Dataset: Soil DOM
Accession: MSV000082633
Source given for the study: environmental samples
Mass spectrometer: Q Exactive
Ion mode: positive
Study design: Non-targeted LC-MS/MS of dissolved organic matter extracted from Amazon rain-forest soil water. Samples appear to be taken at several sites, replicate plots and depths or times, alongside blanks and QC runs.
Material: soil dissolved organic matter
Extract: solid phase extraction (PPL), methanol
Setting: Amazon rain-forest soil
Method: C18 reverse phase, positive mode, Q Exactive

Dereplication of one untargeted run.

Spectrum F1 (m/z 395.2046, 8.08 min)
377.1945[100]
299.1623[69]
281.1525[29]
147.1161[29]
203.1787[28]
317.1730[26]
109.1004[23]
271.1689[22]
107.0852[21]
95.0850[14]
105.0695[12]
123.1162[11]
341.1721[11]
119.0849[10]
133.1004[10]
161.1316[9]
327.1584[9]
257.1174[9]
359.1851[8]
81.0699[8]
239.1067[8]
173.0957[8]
Likely formula C21H30O7 ([M+H]+, ion C21H31O7+). (p = 0.94).
Peaks: 377.1945: C21H29O6+; 359.1851: C21H27O5+; 341.1721: C21H25O4+; 327.1584: C20H23O4+; 317.1730: C19H25O4+; 299.1623: C19H23O3+; 281.1525: C19H21O2+; 271.1689: C18H23O2+; 203.1787: C15H23+; 173.0957: C12H13O+; 161.1316: C12H17+; 147.1161: C11H15+; 133.1004: C10H13+; 123.1162: C9H15+; 119.0849: C9H11+; 109.1004: C8H13+; 107.0852: C8H11+; 105.0695: C8H9+; 95.0850: C7H11+; 81.0699: C6H9+

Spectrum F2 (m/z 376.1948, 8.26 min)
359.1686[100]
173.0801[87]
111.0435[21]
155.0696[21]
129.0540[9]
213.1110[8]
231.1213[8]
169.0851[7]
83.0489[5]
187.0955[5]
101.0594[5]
Likely formula C17H26O8 ([M+NH4]+, ion C17H30NO8+). (p = 0.99).
Peaks: 359.1686: C17H27O8+; 231.1213: C11H19O5+; 213.1110: C11H17O4+; 187.0955: C9H15O4+; 173.0801: C8H13O4+; 169.0851: C9H13O3+; 155.0696: C8H11O3+; 129.0540: C6H9O3+; 111.0435: C6H7O2+; 101.0594: C5H9O2+; 83.0489: C5H7O+

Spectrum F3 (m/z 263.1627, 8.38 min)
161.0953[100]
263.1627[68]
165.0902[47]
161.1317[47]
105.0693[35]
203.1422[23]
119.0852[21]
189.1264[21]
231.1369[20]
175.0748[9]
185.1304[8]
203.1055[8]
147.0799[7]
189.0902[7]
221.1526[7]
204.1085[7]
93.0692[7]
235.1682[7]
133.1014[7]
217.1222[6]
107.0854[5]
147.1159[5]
The ion is C16H23O3+. (p = 1.00).
Peaks: 263.1627: C16H23O3+ precursor; 235.1682: C15H23O2+; 231.1369: C15H19O2+; 221.1526: C14H21O2+; 217.1222: C14H17O2+; 203.1422: C14H19O+; 203.1055: C13H15O2+; 189.1264: C13H17O+; 189.0902: C12H13O2+; 175.0748: C11H11O2+; 165.0902: C10H13O2+; 161.1317: C12H17+; 161.0953: C11H13O+; 147.1159: C11H15+; 147.0799: C10H11O+; 133.1014: C10H13+; 119.0852: C9H11+; 107.0854: C8H11+; 105.0693: C8H9+; 93.0692: C7H9+
Chance of each structure for C16H22O3 [M+H]+: C=C1C(=O)CC2C3CCC(C(=O)OC)C12CC3(C)C 0.07; subergorgic acid methyl ester, COC(=O)C1=CC2(C)CCC3C(C)CC(=O)C32C1C 0.05; something else 0.88
